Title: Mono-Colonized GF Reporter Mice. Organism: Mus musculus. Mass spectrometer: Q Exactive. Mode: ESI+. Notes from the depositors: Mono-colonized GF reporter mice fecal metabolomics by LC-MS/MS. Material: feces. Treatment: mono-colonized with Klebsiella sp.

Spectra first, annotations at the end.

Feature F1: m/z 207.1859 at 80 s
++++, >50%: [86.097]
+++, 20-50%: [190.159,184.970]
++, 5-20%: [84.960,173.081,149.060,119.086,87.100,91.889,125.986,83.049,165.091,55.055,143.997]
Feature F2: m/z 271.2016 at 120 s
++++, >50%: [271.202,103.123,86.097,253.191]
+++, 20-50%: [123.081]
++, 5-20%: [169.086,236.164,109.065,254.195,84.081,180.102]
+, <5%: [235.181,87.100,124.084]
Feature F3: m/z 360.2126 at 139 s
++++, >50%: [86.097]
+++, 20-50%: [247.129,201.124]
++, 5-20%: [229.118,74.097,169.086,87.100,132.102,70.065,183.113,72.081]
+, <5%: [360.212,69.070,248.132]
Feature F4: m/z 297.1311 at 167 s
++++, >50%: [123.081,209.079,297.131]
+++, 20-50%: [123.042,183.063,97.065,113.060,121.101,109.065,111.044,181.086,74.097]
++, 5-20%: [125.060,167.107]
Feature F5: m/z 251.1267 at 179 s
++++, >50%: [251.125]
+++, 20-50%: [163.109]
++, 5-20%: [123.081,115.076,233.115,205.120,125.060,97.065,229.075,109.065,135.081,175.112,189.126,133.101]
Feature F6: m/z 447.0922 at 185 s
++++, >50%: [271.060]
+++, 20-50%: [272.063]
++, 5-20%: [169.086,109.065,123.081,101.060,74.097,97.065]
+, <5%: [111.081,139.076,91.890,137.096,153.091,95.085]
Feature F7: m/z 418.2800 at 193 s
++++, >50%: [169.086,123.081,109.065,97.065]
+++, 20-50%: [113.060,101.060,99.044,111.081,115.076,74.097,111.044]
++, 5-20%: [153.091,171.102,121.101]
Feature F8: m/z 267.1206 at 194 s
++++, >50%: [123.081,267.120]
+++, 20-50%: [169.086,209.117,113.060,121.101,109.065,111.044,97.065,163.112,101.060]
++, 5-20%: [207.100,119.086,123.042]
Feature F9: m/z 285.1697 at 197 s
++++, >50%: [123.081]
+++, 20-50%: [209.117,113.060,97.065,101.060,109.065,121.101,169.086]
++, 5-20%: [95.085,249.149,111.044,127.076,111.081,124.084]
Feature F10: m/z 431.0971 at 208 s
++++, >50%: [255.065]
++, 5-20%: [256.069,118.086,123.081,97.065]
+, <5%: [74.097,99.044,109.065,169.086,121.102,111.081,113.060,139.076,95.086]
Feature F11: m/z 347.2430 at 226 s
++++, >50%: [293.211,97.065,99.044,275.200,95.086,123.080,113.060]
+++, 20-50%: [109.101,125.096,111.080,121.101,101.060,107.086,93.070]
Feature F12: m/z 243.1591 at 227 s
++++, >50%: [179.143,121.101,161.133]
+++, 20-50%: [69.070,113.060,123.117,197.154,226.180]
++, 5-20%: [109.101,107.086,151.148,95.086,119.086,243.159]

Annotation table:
F1 (207.1859): Likely formula C13H22N2 ([M+H]+, ion C13H23N2+).
Peak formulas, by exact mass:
55.055: C4H7+ (C9H16N2 lost)
86.097: C5H12N+ (C8H11N lost)
119.086: C9H11+ (C4H12N2 lost)
190.159: C13H20N+ (NH3 lost)
Possible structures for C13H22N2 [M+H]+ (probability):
NCCCCCNCCc1ccccc1 (in silico): 14%
not listed: 86%
F2 (271.2016): Likely formula C14H26N2O3 ([M+H]+, ion C14H27N2O3+).
Peak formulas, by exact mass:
84.081: C5H10N+ (C9H17NO3 lost)
86.097: C5H12N+ (C9H15NO3 lost)
103.123: C5H15N2+ (C9H12O3 lost)
109.065: C7H9O+ (C7H18N2O2 lost)
169.086: C9H13O3+ (C5H14N2 lost)
235.181: C14H23N2O+ (2 H2O lost)
236.164: C14H22NO2+ (H2O + NH3 lost)
253.191: C14H25N2O2+ (H2O lost)
271.202: precursor
Possible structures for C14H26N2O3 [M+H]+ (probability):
NCCCCCNC(=O)CC1(CC(=O)O)CCCC1: 14%
not listed: 86%
F3 (360.2126): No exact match. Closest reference: Leu-Glu, CC(C)CC(N)C(=O)NC(CCC(=O)O)C(=O)O ([M+H]+ 261.1445), shifted by +99.0684 (+C5H9NO). (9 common, 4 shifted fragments) Formula C16H29N3O6, [M+H]+. Probably a valine-size residue added; the site is not known. Treat the relationship as a lead only.
Peak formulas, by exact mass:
69.070: C5H9+
70.065: C4H8N+
72.081: C4H10N+
86.097: C5H12N+
183.113: C9H15N2O2+ (C7H15NO4 lost)
201.124: C9H17N2O3+ (C7H13NO3 lost)
229.118: C10H17N2O4+ (C6H13NO2 lost)
247.129: C10H19N2O5+ (C6H11NO lost)
360.212: precursor
F4 (297.1311): The ion is C13H22NaO6+. This ion alone may not settle the call.
Peak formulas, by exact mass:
97.065: C6H9O+
109.065: C7H9O+ (C6H13NaO5 lost)
111.044: C6H7O2+ (C7H15NaO4 lost)
113.060: C6H9O2+ (C7H13NaO4 lost)
121.101: C9H13+ (C4H9NaO6 lost)
123.042: C5H8NaO2+ (C8H14O4 lost)
125.060: C7H9O2+ (C6H13NaO4 lost)
167.107: C10H15O2+ (C3H7NaO4 lost)
181.086: C10H13O3+ (C3H9NaO3 lost)
183.063: C7H12NaO4+ (C6H10O2 lost)
209.079: C9H14NaO4+ (C4H8O2 lost)
297.131: precursor
F5 (251.1267): The ion is C12H20NaO4+.
Peak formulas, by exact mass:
97.065: C6H9O+ (C6H11NaO3 lost)
109.065: C7H9O+ (C5H11NaO3 lost)
115.076: C6H11O2+ (C6H9NaO2 lost)
125.060: C7H9O2+ (C5H11NaO2 lost)
133.101: C10H13+ (C2H7NaO4 lost)
135.081: C9H11O+ (C3H9NaO3 lost)
163.109: C9H16NaO+ (C3H4O3 lost)
175.112: C12H15O+ (H5NaO3 lost)
189.126: C11H18NaO+ (CH2O3 lost)
205.120: C11H18NaO2+ (CH2O2 lost)
233.115: C12H18NaO3+ (H2O lost)
251.125: precursor
F6 (447.0922): Likely formula C21H18O11 ([M+H]+, ion C21H19O11+). Class: Flavonoids.
Peak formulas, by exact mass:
97.065: C6H9O+
101.060: C5H9O2+
109.065: C7H9O+
169.086: C9H13O3+
271.060: C15H11O5+ (C6H8O6 lost)
Possible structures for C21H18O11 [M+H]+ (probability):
apigenin-7-O-glucuronide, O=C(O)C1OC(Oc2cc(O)c3c(=O)cc(-c4ccc(O)cc4)oc3c2)C(O)C(O)C1O: 7%
O=C(O)C1OC(Oc2ccc(-c3cc(=O)c4c(O)cc(O)cc4o3)cc2)C(O)C(O)C1O: 3%
not listed: 90%
F7 (418.2800): The ion is C21H40NO7+.
Peak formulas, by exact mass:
97.065: C6H9O+
99.044: C5H7O2+
101.060: C5H9O2+
109.065: C7H9O+
111.044: C6H7O2+
111.081: C7H11O+
113.060: C6H9O2+
115.076: C6H11O2+
121.101: C9H13+
153.091: C9H13O2+
169.086: C9H13O3+
171.102: C9H15O3+
F8 (267.1206): The ion is C12H20NaO5+. This ion alone may not settle the call.
Peak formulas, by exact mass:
97.065: C6H9O+ (C6H11NaO4 lost)
101.060: C5H9O2+ (C7H11NaO3 lost)
109.065: C7H9O+ (C5H11NaO4 lost)
111.044: C6H7O2+ (C6H13NaO3 lost)
113.060: C6H9O2+ (C6H11NaO3 lost)
119.086: C9H11+ (C3H9NaO5 lost)
121.101: C9H13+ (C3H7NaO5 lost)
123.042: C5H8NaO2+ (C7H12O3 lost)
163.112: C11H15O+ (CH5NaO4 lost)
169.086: C9H13O3+ (C3H7NaO2 lost)
207.100: C10H16NaO3+ (C2H4O2 lost)
209.117: C12H17O3+ (H3NaO2 lost)
267.120: precursor
F9 (285.1697): The ion is C15H25O5+.
Peak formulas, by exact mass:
95.085: C7H11+ (C8H14O5 lost)
97.065: C6H9O+ (C9H16O4 lost)
101.060: C5H9O2+ (C10H16O3 lost)
109.065: C7H9O+ (C8H16O4 lost)
111.044: C6H7O2+ (C9H18O3 lost)
111.081: C7H11O+ (C8H14O4 lost)
113.060: C6H9O2+ (C9H16O3 lost)
121.101: C9H13+ (C6H12O5 lost)
127.076: C7H11O2+ (C8H14O3 lost)
169.086: C9H13O3+ (C6H12O2 lost)
209.117: C12H17O3+ (C3H8O2 lost)
249.149: C15H21O3+ (2 H2O lost)
F10 (431.0971): Likely formula C21H18O10 ([M+H]+, ion C21H19O10+).
Peak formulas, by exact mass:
97.065: C6H9O+
255.065: C15H11O4+ (C6H8O6 lost)
F11 (347.2430): Likely formula C18H34O6 ([M+H]+, ion C18H35O6+).
Peak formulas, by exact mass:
93.070: C7H9+
95.086: C7H11+
97.065: C6H9O+
99.044: C5H7O2+
101.060: C5H9O2+
107.086: C8H11+
109.101: C8H13+
111.080: C7H11O+
113.060: C6H9O2+
121.101: C9H13+
125.096: C8H13O+
275.200: C18H27O2+ (H8O4 lost)
293.211: C18H29O3+ (3 H2O lost)
F12 (243.1591): The ion is C13H23O4+.
Peak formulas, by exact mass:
69.070: C5H9+ (C8H14O4 lost)
95.086: C7H11+ (C6H12O4 lost)
107.086: C8H11+ (C5H12O4 lost)
109.101: C8H13+ (C5H10O4 lost)
113.060: C6H9O2+ (C7H14O2 lost)
119.086: C9H11+ (C4H12O4 lost)
121.101: C9H13+ (C4H10O4 lost)
123.117: C9H15+ (C4H8O4 lost)
151.148: C11H19+ (C2H4O4 lost)
161.133: C12H17+ (CH6O4 lost)
179.143: C12H19O+ (CH2O2 + H2O lost)
197.154: C12H21O2+ (CH2O2 lost)
243.159: precursor
